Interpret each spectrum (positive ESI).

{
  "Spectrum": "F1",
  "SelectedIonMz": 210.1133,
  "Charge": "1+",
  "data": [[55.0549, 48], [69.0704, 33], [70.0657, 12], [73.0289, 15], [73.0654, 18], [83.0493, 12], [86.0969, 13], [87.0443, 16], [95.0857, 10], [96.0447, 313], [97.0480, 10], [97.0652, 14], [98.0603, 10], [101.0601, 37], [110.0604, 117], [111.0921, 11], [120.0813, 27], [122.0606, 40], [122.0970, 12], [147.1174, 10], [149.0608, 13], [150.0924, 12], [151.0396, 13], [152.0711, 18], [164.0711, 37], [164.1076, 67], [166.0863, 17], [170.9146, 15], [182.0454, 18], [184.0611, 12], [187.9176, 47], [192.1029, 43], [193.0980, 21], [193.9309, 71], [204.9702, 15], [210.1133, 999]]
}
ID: Composition C11H16NO3+; not identified further. Confidence 0.93. RT 1.7 min.

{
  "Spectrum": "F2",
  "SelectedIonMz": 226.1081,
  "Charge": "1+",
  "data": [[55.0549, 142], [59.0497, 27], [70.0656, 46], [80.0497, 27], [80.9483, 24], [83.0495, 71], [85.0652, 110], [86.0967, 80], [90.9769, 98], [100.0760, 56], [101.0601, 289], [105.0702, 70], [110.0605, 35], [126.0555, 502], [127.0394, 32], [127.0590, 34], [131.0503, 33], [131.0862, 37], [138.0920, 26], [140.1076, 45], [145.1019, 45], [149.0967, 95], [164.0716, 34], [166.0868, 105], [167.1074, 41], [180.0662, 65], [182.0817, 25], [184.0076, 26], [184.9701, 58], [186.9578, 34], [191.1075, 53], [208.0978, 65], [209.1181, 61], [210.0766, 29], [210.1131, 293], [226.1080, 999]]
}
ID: Likely formula C11H15NO4 ([M+H]+, ion C11H16NO4+). Confidence 0.74. RT 1.8 min.

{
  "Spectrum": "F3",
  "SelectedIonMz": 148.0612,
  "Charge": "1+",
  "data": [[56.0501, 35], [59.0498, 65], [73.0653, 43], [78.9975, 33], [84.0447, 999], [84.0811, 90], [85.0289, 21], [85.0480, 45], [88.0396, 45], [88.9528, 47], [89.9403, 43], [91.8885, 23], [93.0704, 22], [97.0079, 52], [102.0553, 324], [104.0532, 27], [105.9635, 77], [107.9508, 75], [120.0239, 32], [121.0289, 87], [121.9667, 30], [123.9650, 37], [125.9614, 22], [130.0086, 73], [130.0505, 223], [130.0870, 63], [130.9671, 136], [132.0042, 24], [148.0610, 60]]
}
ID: C5H9NO4, seen as [M+H]+; assigned to glutamic acid, NC(CCC(=O)O)C(=O)O. Confidence 0.91. RT 1.8 min.
Possible structures for C5H9NO4 [M+H]+ (probability): glutamic acid, NC(CCC(=O)O)C(=O)O, p=0.91 | none of these, p=0.09

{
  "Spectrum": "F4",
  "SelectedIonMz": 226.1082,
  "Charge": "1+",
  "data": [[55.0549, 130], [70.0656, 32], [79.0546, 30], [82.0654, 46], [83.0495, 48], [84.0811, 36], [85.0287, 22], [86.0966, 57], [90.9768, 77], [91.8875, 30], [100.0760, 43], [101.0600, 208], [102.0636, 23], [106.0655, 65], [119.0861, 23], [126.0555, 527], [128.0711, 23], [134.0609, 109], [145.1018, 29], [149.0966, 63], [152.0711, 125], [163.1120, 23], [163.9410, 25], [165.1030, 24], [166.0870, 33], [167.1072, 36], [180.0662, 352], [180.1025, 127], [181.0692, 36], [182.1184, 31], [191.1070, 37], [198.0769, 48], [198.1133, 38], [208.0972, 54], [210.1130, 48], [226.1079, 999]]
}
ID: Likely formula C11H15NO4 ([M+H]+, ion C11H16NO4+). Confidence 0.81. RT 2.0 min.

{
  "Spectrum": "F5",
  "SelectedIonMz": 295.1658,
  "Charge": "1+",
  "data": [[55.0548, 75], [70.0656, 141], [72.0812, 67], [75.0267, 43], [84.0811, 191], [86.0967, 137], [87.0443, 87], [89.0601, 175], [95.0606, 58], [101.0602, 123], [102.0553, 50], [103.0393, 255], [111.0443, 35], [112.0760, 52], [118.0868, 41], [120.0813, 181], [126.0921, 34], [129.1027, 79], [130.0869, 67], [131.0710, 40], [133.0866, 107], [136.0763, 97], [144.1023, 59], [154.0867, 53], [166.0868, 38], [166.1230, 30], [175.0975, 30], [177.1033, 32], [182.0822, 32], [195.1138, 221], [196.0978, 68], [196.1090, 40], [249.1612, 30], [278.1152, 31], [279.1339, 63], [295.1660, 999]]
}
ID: Tentative composition C15H23N2O4+. Confidence 0.70. RT 2.0 min.

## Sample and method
Sample origin: Homo sapiens
Acquired on: Q Exactive
Preparation in this study: Feces extracted with methanol-water (1:1), sulfadimethoxine internal standard; reverse phase C18 LC, Q Exactive, electrospray positive mode.
Material form: aqueous
Material: feces
Extract: methanol-water (1:1)
Treatment: vegan diet
Method: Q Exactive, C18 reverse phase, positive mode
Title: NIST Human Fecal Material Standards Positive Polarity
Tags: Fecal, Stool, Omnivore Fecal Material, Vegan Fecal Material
